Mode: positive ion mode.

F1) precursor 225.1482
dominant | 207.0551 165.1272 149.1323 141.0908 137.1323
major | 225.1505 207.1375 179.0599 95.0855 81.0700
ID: Ion formula C13H21O3+; adduct and structure open. RT = 205 s.
Assigned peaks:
81.0700: C6H9+ loss of C7H12O3
95.0855: C7H11+ loss of C6H10O3
137.1323: C10H17+ loss of C3H4O3
141.0908: C8H13O2+ loss of C5H8O
149.1323: C11H17+ loss of C2H4O3
165.1272: C11H17O+ loss of C2H4O2
207.1375: C13H19O2+ loss of H2O
225.1505: C13H21O3+ (precursor)

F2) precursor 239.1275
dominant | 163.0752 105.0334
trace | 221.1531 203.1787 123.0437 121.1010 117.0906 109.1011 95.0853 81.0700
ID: Likely formula C13H18O4 ([M+H]+, ion C13H19O4+). RT = 208 s.
Assigned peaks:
105.0334: C7H5O+ loss of C6H14O3
163.0752: C10H11O2+ loss of C3H8O2

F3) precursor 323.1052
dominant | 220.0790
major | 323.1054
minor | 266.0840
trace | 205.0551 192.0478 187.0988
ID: Likely formula C15H18N2O4S ([M+H]+, ion C15H19N2O4S+). RT = 212 s.
Assigned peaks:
220.0790: C12H14NOS+ loss of C3H5NO3
266.0840: C13H16NO3S+ loss of C2H3NO
323.1054: C15H19N2O4S+ (precursor)

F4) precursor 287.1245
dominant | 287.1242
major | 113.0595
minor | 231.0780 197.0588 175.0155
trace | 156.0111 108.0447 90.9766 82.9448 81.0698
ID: Likely formula C15H20O4 ([M+Na]+, ion C15H20NaO4+). RT = 213 s.
Assigned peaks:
81.0698: C6H9+
113.0595: C6H9O2+ loss of C9H11NaO2
287.1242: C15H20NaO4+ (precursor)

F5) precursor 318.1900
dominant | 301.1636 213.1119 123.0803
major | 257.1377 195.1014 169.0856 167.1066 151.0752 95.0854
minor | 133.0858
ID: Likely formula C15H24O6 ([M+NH4]+, ion C15H28NO6+). RT = 216 s.
Assigned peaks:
95.0854: C7H11+
123.0803: C8H11O+ loss of C7H17NO5
133.0858: C6H13O3+ loss of C9H15NO3
151.0752: C9H11O2+ loss of C6H17NO4
167.1066: C10H15O2+ loss of C5H13NO4
169.0856: C9H13O3+ loss of C6H15NO3
213.1119: C11H17O4+ loss of C4H11NO2
257.1377: C13H21O5+ loss of C2H7NO
301.1636: C15H25O6+ loss of NH3

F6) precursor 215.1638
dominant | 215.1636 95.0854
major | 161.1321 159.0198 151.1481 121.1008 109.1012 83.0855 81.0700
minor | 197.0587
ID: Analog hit: 3-Hydroxydecanoic acid | CCCCCCCC(O)CC(=O)O | [M+H]+ | delta +26.0157 | +C2H2. Ion C12H23O3+, neutral C12H22O3. The scaffold is a hypothesis. RT = 225 s.
Assigned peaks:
81.0700: C6H9+ loss of C6H14O3
83.0855: C6H11+ loss of C6H12O3
95.0854: C7H11+ loss of C5H12O3
109.1012: C8H13+ loss of C4H10O3
121.1008: C9H13+ loss of C3H10O3
161.1321: C12H17+ loss of 3 H2O
215.1636: C12H23O3+ (precursor)

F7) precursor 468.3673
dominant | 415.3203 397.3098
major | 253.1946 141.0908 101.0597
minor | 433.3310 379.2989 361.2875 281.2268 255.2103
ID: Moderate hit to trihydroxycholestanoic acid, CC(CCCC(C)C1CCC2C3C(O)CC4CC(O)CCC4(C)C3CC(O)C12C)C(=O)O; C27H46O5 as [M+NH4]+. The formula is firmer than the structure. RT = 235 s.
Assigned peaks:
253.1946: C19H25+
255.2103: C19H27+
379.2989: C27H39O+ loss of H11NO4
397.3098: C27H41O2+ loss of H9NO3
415.3203: C27H43O3+ loss of 2 H2O + NH3
433.3310: C27H45O4+ loss of H2O + NH3

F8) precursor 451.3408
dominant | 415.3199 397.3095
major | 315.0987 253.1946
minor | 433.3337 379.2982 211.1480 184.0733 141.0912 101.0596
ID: Likely formula C27H46O5 ([M+H]+, ion C27H47O5+). RT = 235 s.
Assigned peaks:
101.0596: C5H9O2+
141.0912: C8H13O2+
184.0733: C9H12O4+•
211.1480: C16H19+
379.2982: C27H39O+ loss of H8O4
397.3095: C27H41O2+ loss of 3 H2O
415.3199: C27H43O3+ loss of 2 H2O

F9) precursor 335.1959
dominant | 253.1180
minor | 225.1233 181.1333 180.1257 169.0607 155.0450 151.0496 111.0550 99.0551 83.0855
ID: Likely formula C18H26N2O4 ([M+H]+, ion C18H27N2O4+). RT = 240 s.
Assigned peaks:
83.0855: C6H11+
99.0551: C4H7N2O+
111.0550: C5H7N2O+
151.0496: C7H7N2O2+ loss of C11H20O2
155.0450: C6H7N2O3+ loss of C12H20O
169.0607: C7H9N2O3+ loss of C11H18O
181.1333: C10H17N2O+ loss of C8H10O3
225.1233: C11H17N2O3+ loss of C7H10O
253.1180: C12H17N2O4+ loss of C6H10

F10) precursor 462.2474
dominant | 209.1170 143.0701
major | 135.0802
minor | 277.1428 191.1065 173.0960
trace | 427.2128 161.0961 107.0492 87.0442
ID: Likely formula C25H32O7 ([M+NH4]+, ion C25H36NO7+). Likely class: Benzene and substituted derivatives. RT = 247 s.
Assigned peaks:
135.0802: C9H11O+
143.0701: C7H11O3+
173.0960: C12H13O+
191.1065: C12H15O2+
209.1170: C12H17O3+
277.1428: C16H21O4+ loss of C9H15NO3
Ranked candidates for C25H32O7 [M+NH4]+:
23% C=C(C)C(=O)OCC(O)COc1ccc(C(C)(C)c2ccc(OCC(O)CO)cc2)cc1 (in silico)
77% other

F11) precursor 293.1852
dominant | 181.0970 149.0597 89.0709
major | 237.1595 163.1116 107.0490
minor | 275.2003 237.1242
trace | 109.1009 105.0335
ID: Likely formula C16H24N2O3 ([M+H]+, ion C16H25N2O3+). RT = 253 s.
Assigned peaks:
89.0709: C3H9N2O+
107.0490: C7H7O+ loss of C9H18N2O2
149.0597: C9H9O2+ loss of C7H16N2O
163.1116: C11H15O+ loss of C5H10N2O2
181.0970: C9H13N2O2+ loss of C7H12O
237.1242: C12H17N2O3+ loss of C4H8
237.1595: C13H21N2O2+ loss of C3H4O
Ranked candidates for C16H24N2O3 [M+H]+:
19% CCC(=O)NNC(=O)CCc1ccc(O)c(C(C)(C)C)c1 (in silico)
81% other

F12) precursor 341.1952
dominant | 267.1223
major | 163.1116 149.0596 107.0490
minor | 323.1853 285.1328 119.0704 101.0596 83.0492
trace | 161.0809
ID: Ion formula C18H29O6+; adduct and structure open. Likely class: Benzene and substituted derivatives. RT = 257 s.
Assigned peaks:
83.0492: C5H7O+
101.0596: C5H9O2+
107.0490: C7H7O+
119.0704: C5H11O3+
149.0596: C9H9O2+ loss of C9H20O4
163.1116: C11H15O+ loss of C7H14O5
267.1223: C14H19O5+ loss of C4H10O
285.1328: C14H21O6+ loss of C4H8
323.1853: C18H27O5+ loss of H2O

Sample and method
Source: Homo sapiens
Instrument: Q Exactive
Preparation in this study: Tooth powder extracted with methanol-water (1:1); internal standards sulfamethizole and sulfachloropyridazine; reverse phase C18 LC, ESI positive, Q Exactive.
Material: tooth powder
Method: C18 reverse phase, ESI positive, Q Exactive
Extract: methanol-water (1:1)
Clinical group: no disease reported
Title: phase2 1000 teeth
Tags: Teeth, Stains
